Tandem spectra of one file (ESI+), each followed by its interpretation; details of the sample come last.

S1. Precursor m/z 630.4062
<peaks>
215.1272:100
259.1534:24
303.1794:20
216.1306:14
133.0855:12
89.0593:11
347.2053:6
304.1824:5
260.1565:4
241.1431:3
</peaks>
Likely formula C29H56O13 ([M+NH4]+, ion C29H60NO13+). Estimated probability 0.95. tR 6.0 min.
Annotated peaks: 89.0593 C4H9O2+ | 133.0855 C6H13O3+ | 215.1272 C11H19O4+ | 259.1534 C13H23O5+ | 303.1794 C15H27O6+

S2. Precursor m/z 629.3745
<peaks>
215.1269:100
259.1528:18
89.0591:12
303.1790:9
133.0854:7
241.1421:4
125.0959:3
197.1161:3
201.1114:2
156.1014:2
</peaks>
Ion formula C29H57O14+; adduct and structure open. Estimated probability 0.95. tR 6.1 min.
Annotated peaks: 89.0591 C4H9O2+ | 133.0854 C6H13O3+ | 215.1269 C11H19O4+ | 241.1421 C13H21O4+ | 259.1528 C13H23O5+ | 303.1790 C15H27O6+

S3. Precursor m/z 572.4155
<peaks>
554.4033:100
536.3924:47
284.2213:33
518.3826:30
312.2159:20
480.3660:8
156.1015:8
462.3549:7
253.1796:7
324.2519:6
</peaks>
Likely formula C31H57NO8 ([M+H]+, ion C31H58NO8+). Estimated probability 0.77. tR 6.2 min.
Annotated peaks: 156.1015 C8H14NO2+ | 253.1796 C15H25O3+ | 284.2213 C16H30NO3+ | 312.2159 C17H30NO4+ | 324.2519 C19H34NO3+ | 462.3549 C28H48NO4+ | 480.3660 C28H50NO5+ loss of C3H8O3 | 518.3826 C31H52NO5+ loss of 3 H2O | 536.3924 C31H54NO6+ loss of 2 H2O | 554.4033 C31H56NO7+ loss of H2O

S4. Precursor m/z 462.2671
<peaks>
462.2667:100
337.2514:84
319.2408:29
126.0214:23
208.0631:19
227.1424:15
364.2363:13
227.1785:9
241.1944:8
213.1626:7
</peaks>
Best ion formula, uncertain: C26H40NO4S+. Estimated probability 0.64. tR 6.2 min.
Annotated peaks: 126.0214 C2H8NO3S+ | 208.0631 C7H14NO4S+ | 213.1626 C16H21+ | 227.1424 C16H19O+ | 227.1785 C17H23+ | 241.1944 C18H25+ | 319.2408 C24H31+ | 337.2514 C24H33O+ | 462.2667 C26H40NO4S+ (precursor)

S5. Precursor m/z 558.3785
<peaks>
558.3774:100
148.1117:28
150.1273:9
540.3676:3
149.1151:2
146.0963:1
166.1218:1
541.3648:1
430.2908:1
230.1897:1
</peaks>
Best ion formula, uncertain: C33H52NO6+. This ion alone may not settle the call. Estimated probability 0.63. tR 6.4 min.
Annotated peaks: 148.1117 C10H14N+ | 150.1273 C10H16N+ | 540.3676 C33H50NO5+ loss of H2O | 558.3774 C33H52NO6+ (precursor)

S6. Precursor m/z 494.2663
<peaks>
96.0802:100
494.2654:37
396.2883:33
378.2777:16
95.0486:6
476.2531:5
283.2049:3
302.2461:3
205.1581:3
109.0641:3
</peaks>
C26H41NO6P+ fits the precursor and fragments; [M+H]+ of C26H40NO6P. Structure not assigned. tR 6.8 min.
Annotated peaks: 95.0486 C6H7O+ | 96.0802 C6H10N+ | 396.2883 C26H38NO2+ loss of H3PO4 | 476.2531 C26H39NO5P+ loss of H2O | 494.2654 C26H41NO6P+ (precursor)

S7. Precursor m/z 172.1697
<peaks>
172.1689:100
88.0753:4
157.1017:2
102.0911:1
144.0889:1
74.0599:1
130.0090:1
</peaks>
Likely formula C10H21NO ([M+H]+, ion C10H22NO+). Estimated probability 0.96. tR 7.9 min.
Annotated peaks: 74.0599 C3H8NO+ loss of C7H14 | 88.0753 C4H10NO+ loss of C6H12 | 102.0911 C5H12NO+ loss of C5H10 | 172.1689 C10H22NO+ (precursor)
Chance of each structure for C10H21NO [M+H]+: Decanamide, CCCCCCCCCC(N)=O (0.13) | something else (0.87)

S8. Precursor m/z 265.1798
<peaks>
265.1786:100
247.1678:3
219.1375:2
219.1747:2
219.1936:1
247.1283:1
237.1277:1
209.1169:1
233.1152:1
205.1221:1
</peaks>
Ion formula C16H25O3+; adduct and structure open. Estimated probability 0.98. tR 8.3 min.
Annotated peaks: 205.1221 C13H17O2+ loss of C3H8O | 209.1169 C12H17O3+ loss of C4H8 | 219.1375 C14H19O2+ loss of C2H6O | 247.1678 C16H23O2+ loss of H2O | 265.1786 C16H25O3+ (precursor)

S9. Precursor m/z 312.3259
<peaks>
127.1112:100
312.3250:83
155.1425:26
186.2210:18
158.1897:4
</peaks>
Ion formula C20H42NO+; adduct and structure open. May be an in-source fragment. Estimated probability 1.00. tR 8.4 min.
Annotated peaks: 127.1112 C8H15O+ | 155.1425 C10H19O+ | 186.2210 C12H28N+ | 312.3250 C20H42NO+ (precursor)

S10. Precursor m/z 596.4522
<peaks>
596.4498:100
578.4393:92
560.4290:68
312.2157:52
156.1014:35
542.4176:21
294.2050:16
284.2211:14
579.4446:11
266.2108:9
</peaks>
Ion formula C34H62NO7+; adduct and structure open. Estimated probability 0.91. tR 8.5 min.
Annotated peaks: 156.1014 C8H14NO2+ | 266.2108 C16H28NO2+ | 284.2211 C16H30NO3+ | 294.2050 C17H28NO3+ | 312.2157 C17H30NO4+ | 542.4176 C34H56NO4+ loss of 3 H2O | 560.4290 C34H58NO5+ loss of 2 H2O | 578.4393 C34H60NO6+ loss of H2O | 596.4498 C34H62NO7+ (precursor)

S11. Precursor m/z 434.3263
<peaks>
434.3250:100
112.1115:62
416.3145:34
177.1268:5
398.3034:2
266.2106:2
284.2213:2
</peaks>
Ion formula C26H44NO4+; adduct and structure open. Class: Steroids and steroid derivatives. Estimated probability 1.00. tR 8.6 min.
Annotated peaks: 112.1115 C7H14N+ | 177.1268 C12H17O+ | 416.3145 C26H42NO3+ loss of H2O | 434.3250 C26H44NO4+ (precursor)

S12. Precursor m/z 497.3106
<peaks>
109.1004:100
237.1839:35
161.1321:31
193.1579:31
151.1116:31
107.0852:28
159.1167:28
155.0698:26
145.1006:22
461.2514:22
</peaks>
Ion formula C27H45O8+; adduct and structure open. Estimated probability 0.95. tR 8.6 min.
Annotated peaks: 107.0852 C8H11+ | 109.1004 C8H13+ | 145.1006 C11H13+ | 151.1116 C10H15O+ | 155.0698 C8H11O3+ | 159.1167 C12H15+ | 161.1321 C12H17+ | 193.1579 C13H21O+ | 237.1839 C15H25O2+

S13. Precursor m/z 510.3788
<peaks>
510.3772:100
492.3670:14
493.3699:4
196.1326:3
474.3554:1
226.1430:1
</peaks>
Ion formula C29H52NO6+; adduct and structure open. Estimated probability 0.99. tR 8.6 min.
Annotated peaks: 196.1326 C11H18NO2+ | 226.1430 C12H20NO3+ | 474.3554 C29H48NO4+ loss of 2 H2O | 492.3670 C29H50NO5+ loss of H2O | 510.3772 C29H52NO6+ (precursor)
Chance of each structure for C29H51NO6 [M+H]+: CCCCCCCCCCCCCCCCCC1(C)OC(=O)C(CN2C(=O)CCC2C(=O)OC)C1O (0.11) | CCCCCCCC(O)CCCCCCC(C(=O)O)C(O)CCC1(O)CC(CC2=CCN=C2)CC1O (0.07) | something else (0.82)

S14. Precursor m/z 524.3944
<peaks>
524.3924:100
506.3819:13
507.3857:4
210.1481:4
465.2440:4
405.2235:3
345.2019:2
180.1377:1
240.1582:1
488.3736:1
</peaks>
Ion formula C30H54NO6+; adduct and structure open. Estimated probability 0.99. tR 8.6 min.
Annotated peaks: 180.1377 C11H18NO+ | 210.1481 C12H20NO2+ | 240.1582 C13H22NO3+ | 506.3819 C30H52NO5+ loss of H2O | 524.3924 C30H54NO6+ (precursor)

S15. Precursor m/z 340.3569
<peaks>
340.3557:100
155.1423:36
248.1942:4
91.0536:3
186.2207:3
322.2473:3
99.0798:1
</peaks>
Ion formula C22H46NO+; adduct and structure open. Estimated probability 0.99. tR 8.8 min.
Annotated peaks: 155.1423 C10H19O+ | 186.2207 C12H28N+ | 340.3557 C22H46NO+ (precursor)

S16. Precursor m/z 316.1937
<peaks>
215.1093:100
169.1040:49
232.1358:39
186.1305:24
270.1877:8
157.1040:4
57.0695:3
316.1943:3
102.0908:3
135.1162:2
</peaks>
Likely formula C16H29NO3S ([M+H]+, ion C16H30NO3S+). Estimated probability 0.94. tR 8.8 min.
Annotated peaks: 169.1040 C10H17S+ | 186.1305 C10H20NS+ | 215.1093 C11H19O2S+ | 232.1358 C11H22NO2S+ loss of C5H8O | 270.1877 C15H28NOS+ loss of CH2O2 | 316.1943 C16H30NO3S+ (precursor)

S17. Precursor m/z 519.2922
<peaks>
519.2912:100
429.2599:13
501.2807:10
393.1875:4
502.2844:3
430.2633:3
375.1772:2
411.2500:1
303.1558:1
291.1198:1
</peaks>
Likely formula C27H44O8 ([M+Na]+, ion C27H44NaO8+). Estimated probability 0.99. tR 9.4 min.
Annotated peaks: 291.1198 C14H20NaO5+ | 303.1558 C16H24NaO4+ | 375.1772 C19H28NaO6+ | 393.1875 C19H30NaO7+ | 411.2500 C24H36NaO4+ | 429.2599 C24H38NaO5+ loss of C3H6O3 | 501.2807 C27H42NaO7+ loss of H2O | 519.2912 C27H44NaO8+ (precursor)

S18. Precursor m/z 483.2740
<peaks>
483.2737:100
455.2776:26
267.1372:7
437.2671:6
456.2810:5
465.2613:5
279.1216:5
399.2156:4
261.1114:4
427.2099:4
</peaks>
Ion formula C29H39O6+; adduct and structure open. Estimated probability 0.99. tR 9.4 min.
Annotated peaks: 261.1114 C15H17O4+ | 267.1372 C18H19O2+ | 279.1216 C15H19O5+ | 399.2156 C24H31O5+ loss of C5H8O | 427.2099 C25H31O6+ loss of C4H8 | 437.2671 C28H37O4+ loss of CH2O2 | 455.2776 C28H39O5+ loss of CO | 465.2613 C29H37O5+ loss of H2O | 483.2737 C29H39O6+ (precursor)

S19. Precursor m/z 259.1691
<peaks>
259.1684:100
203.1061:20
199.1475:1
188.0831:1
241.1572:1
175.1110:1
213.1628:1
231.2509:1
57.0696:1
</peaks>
Ion formula C17H23O2+; adduct and structure open. Estimated probability 0.99. tR 9.5 min.
Annotated peaks: 199.1475 C15H19+ loss of C2H4O2 | 203.1061 C13H15O2+ loss of C4H8 | 259.1684 C17H23O2+ (precursor)

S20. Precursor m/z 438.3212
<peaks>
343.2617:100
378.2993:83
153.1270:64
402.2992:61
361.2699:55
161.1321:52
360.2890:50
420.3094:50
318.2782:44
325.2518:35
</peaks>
Ion formula C25H44NO5+; adduct and structure open. Estimated probability 0.99. tR 10.0 min.
Annotated peaks: 153.1270 C10H17O+ | 161.1321 C12H17+ | 318.2782 C21H36NO+ | 325.2518 C23H33O+ | 343.2617 C23H35O2+ loss of C2H9NO3 | 360.2890 C23H38NO2+ loss of C2H6O3 | 378.2993 C23H40NO3+ loss of C2H4O2 | 402.2992 C25H40NO3+ loss of 2 H2O | 420.3094 C25H42NO4+ loss of H2O

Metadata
Source given for the study: environmental samples
Acquired on: LTQ Orbitrap Elite
Material: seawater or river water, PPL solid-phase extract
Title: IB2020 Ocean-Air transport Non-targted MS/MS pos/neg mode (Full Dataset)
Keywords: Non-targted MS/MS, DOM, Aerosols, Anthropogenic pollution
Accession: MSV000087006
